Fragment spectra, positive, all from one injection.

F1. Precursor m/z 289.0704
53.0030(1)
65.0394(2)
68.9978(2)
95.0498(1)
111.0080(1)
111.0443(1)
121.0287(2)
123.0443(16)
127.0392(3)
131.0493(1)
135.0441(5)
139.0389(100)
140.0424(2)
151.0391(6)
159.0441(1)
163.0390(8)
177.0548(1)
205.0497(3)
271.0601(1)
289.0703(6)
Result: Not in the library, but it fragments like teadenol A (C=C1C=C(C(=O)O)OC2Cc3c(O)cc(O)cc3OC12) offset by +12.0000 = +C. (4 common, 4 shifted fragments) That gives C15H12O6 ([M+H]+). The formula is firmer than the structure. CE 27.5.
Annotated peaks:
  289.0703 precursor
  271.0601 C15H11O5+ (H2O lost)
  163.0390 C9H7O3+
  159.0441 C10H7O2+
  151.0391 C8H7O3+
  139.0389 C7H7O3+
  123.0443 C7H7O2+
  111.0443 C6H7O2+
  95.0498 C6H7O+
  68.9978 C3HO2+
  65.0394 C5H5+

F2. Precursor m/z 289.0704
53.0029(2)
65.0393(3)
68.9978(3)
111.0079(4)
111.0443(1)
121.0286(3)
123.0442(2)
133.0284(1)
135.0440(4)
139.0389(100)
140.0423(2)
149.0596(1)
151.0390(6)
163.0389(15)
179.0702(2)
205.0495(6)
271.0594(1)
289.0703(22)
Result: The ion is C15H13O6+. CE 27.5.
Annotated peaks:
  289.0703 precursor
  205.0495 C11H9O4+ (C4H4O2 lost)
  163.0389 C9H7O3+
  151.0390 C8H7O3+
  139.0389 C7H7O3+
Structure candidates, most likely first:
  Epigallocatechin, Oc1cc(O)c2c(c1)OC(c1cc(O)c(O)c(O)c1)C(O)C2 as [M+H-H2O]+: 30%
  O=C1C=CC(C2Oc3cc(O)cc(O)c3CC2O)=CC1=O as [M+H]+: 10%
  other: 60%

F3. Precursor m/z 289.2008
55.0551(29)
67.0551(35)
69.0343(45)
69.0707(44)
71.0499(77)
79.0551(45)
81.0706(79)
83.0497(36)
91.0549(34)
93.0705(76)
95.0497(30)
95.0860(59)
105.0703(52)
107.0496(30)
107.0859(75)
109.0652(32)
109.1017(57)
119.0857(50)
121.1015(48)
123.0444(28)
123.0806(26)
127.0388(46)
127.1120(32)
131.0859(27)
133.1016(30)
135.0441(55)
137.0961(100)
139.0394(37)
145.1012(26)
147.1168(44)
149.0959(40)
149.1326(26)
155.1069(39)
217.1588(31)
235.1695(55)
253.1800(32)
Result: Likely formula C15H28O5 ([M+H]+, ion C15H29O5+). CE 27.5.
Annotated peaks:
  253.1800 C15H25O3+ (2 H2O lost)
  235.1695 C15H23O2+ (3 H2O lost)
  217.1588 C15H21O+ (H8O4 lost)
  155.1069 C9H15O2+
  149.1326 C11H17+
  149.0959 C10H13O+
  147.1168 C11H15+
  145.1012 C11H13+
  139.0394 C7H7O3+
  137.0961 C9H13O+
  135.0441 C8H7O2+
  133.1016 C10H13+
  131.0859 C10H11+
  127.1120 C8H15O+
  127.0388 C6H7O3+
  123.0806 C8H11O+
  123.0444 C7H7O2+
  121.1015 C9H13+
  119.0857 C9H11+
  109.1017 C8H13+
  109.0652 C7H9O+
  107.0859 C8H11+
  107.0496 C7H7O+
  105.0703 C8H9+
  95.0860 C7H11+
  95.0497 C6H7O+
  93.0705 C7H9+
  91.0549 C7H7+
  83.0497 C5H7O+
  81.0706 C6H9+
  79.0551 C6H7+
  71.0499 C4H7O+
  69.0707 C5H9+
  69.0343 C4H5O+
  67.0551 C5H7+
  55.0551 C4H7+

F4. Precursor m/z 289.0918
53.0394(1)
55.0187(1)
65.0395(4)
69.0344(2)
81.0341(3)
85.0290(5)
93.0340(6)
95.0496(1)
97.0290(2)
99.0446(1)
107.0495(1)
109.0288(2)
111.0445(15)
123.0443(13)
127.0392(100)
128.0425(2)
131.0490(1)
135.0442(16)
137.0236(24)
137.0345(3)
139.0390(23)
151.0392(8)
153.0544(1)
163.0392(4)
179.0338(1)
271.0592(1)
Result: The ion is C12H17O8+. Class: Organooxygen compounds. CE 27.5.
Annotated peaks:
  151.0392 C8H7O3+
  139.0390 C7H7O3+
  137.0236 C7H5O3+
  135.0442 C8H7O2+
  127.0392 C6H7O3+
  123.0443 C7H7O2+
  111.0445 C6H7O2+
  93.0340 C6H5O+
  85.0290 C4H5O2+

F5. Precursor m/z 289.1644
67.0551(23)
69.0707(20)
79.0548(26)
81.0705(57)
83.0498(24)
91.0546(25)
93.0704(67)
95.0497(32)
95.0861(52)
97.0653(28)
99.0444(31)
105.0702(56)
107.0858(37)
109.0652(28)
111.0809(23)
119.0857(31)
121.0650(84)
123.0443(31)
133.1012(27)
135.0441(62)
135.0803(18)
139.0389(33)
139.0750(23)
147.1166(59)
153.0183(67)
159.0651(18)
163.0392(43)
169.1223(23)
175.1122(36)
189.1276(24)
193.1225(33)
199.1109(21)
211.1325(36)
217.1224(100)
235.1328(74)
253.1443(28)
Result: Likely formula C14H24O6 ([M+H]+, ion C14H25O6+). CE 27.5.
Annotated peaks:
  253.1443 C14H21O4+ (2 H2O lost)
  235.1328 C14H19O3+ (3 H2O lost)
  217.1224 C14H17O2+ (H8O4 lost)
  211.1325 C12H19O3+ (C2H6O3 lost)
  193.1225 C12H17O2+ (C2H8O4 lost)
  189.1276 C13H17O+
  175.1122 C12H15O+
  169.1223 C10H17O2+
  159.0651 C7H11O4+
  153.0183 C7H5O4+
  147.1166 C11H15+
  139.0750 C8H11O2+
  139.0389 C7H7O3+
  135.0803 C9H11O+
  135.0441 C8H7O2+
  133.1012 C10H13+
  123.0443 C7H7O2+
  121.0650 C8H9O+
  119.0857 C9H11+
  111.0809 C7H11O+
  109.0652 C7H9O+
  107.0858 C8H11+
  105.0702 C8H9+
  99.0444 C5H7O2+
  97.0653 C6H9O+
  95.0861 C7H11+
  95.0497 C6H7O+
  93.0704 C7H9+
  91.0546 C7H7+
  83.0498 C5H7O+
  81.0705 C6H9+
  79.0548 C6H7+
  69.0707 C5H9+
  67.0551 C5H7+
Structure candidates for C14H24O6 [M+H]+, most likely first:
  3,10-dihydroxy-4,9-dimethyldodec-6-enedioic acid, CC(CC=CCC(C)C(O)CC(=O)O)C(O)CC(=O)O: 30%
  other: 70%

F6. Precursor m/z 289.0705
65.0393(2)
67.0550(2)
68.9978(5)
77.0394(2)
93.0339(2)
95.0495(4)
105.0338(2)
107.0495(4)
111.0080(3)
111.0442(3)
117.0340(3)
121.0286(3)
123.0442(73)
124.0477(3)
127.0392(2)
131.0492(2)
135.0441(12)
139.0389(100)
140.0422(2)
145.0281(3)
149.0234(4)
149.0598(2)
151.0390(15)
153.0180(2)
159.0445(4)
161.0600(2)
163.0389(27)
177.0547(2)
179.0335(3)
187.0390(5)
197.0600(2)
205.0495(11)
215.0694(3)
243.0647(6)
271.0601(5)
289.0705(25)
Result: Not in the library, but it fragments like 3`,4,4`,5,7-Pentahydroxyflavan (Oc1cc(O)c2c(c1)OC(c1ccc(O)c(O)c1)CC2O) offset by -2.0157 = -H2. (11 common, 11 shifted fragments) That gives C15H12O6 ([M+H]+). Reads as two fewer hydrogens (one more ring or double bond). The scaffold is a hypothesis. CE 27.5.
Annotated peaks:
  289.0705 precursor
  205.0495 C11H9O4+ (C4H4O2 lost)
  187.0390 C11H7O3+
  177.0547 C10H9O3+
  163.0389 C9H7O3+
  161.0600 C10H9O2+
  159.0445 C10H7O2+
  151.0390 C8H7O3+
  149.0598 C9H9O2+
  149.0234 C8H5O3+
  145.0281 C9H5O2+
  139.0389 C7H7O3+
  135.0441 C8H7O2+
  131.0492 C9H7O+
  127.0392 C6H7O3+
  123.0442 C7H7O2+
  121.0286 C7H5O2+
  117.0340 C8H5O+
  111.0442 C6H7O2+
  95.0495 C6H7O+
  93.0339 C6H5O+
  77.0394 C6H5+
  68.9978 C3HO2+
  67.0550 C5H7+
  65.0393 C5H5+

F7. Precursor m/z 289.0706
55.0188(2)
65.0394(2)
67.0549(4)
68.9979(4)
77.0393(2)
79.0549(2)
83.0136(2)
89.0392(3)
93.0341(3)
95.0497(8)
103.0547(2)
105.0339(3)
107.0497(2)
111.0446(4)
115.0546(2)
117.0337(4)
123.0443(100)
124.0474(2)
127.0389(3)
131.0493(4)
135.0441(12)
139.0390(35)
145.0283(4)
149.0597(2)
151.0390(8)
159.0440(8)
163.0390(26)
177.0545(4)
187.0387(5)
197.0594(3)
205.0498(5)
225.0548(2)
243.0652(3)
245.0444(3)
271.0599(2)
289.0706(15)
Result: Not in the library, but it fragments like 3`,4,4`,5,7-Pentahydroxyflavan (Oc1cc(O)c2c(c1)OC(c1ccc(O)c(O)c1)CC2O) offset by -2.0157 = -H2. 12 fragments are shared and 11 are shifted. Formula C15H12O6, [M+H]+. Likely change: two fewer hydrogens (one more ring or double bond). Treat the relationship as a lead only. CE 27.5.
Annotated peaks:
  289.0706 precursor
  205.0498 C11H9O4+ (C4H4O2 lost)
  187.0387 C11H7O3+
  177.0545 C10H9O3+
  163.0390 C9H7O3+
  159.0440 C10H7O2+
  151.0390 C8H7O3+
  149.0597 C9H9O2+
  145.0283 C9H5O2+
  139.0390 C7H7O3+
  135.0441 C8H7O2+
  131.0493 C9H7O+
  127.0389 C6H7O3+
  123.0443 C7H7O2+
  117.0337 C8H5O+
  115.0546 C9H7+
  111.0446 C6H7O2+
  103.0547 C8H7+
  95.0497 C6H7O+
  93.0341 C6H5O+
  89.0392 C7H5+
  83.0136 C4H3O2+
  77.0393 C6H5+
  68.9979 C3HO2+
  67.0549 C5H7+
  65.0394 C5H5+
  55.0188 C3H3O+

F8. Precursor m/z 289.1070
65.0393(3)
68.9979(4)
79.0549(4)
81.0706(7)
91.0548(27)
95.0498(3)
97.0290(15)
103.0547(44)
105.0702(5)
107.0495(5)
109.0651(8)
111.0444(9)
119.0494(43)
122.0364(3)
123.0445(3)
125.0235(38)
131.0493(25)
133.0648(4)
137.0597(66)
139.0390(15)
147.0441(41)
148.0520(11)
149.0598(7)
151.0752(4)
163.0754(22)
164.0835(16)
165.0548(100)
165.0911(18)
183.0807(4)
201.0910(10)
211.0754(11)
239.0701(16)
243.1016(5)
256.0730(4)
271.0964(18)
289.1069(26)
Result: Likely formula C16H16O5 ([M+H]+, ion C16H17O5+). CE 27.5.
Annotated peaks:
  289.1069 precursor
  271.0964 C16H15O4+ (H2O lost)
  243.1016 C15H15O3+ (CH2O2 lost)
  239.0701 C15H11O3+ (CH6O2 lost)
  211.0754 C14H11O2+ (C2H6O3 lost)
  201.0910 C13H13O2+ (C3H4O3 lost)
  165.0911 C10H13O2+
  165.0548 C9H9O3+
  164.0835 C10H12O2+•
  163.0754 C10H11O2+
  149.0598 C9H9O2+
  148.0520 C9H8O2+•
  147.0441 C9H7O2+
  139.0390 C7H7O3+
  137.0597 C8H9O2+
  133.0648 C9H9O+
  131.0493 C9H7O+
  125.0235 C6H5O3+
  119.0494 C8H7O+
  111.0444 C6H7O2+
  109.0651 C7H9O+
  107.0495 C7H7O+
  105.0702 C8H9+
  103.0547 C8H7+
  97.0290 C5H5O2+
  91.0548 C7H7+
  81.0706 C6H9+
  68.9979 C3HO2+

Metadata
Source given for the study: Callistemon rigidus
Acquired on: Q Exactive
Title: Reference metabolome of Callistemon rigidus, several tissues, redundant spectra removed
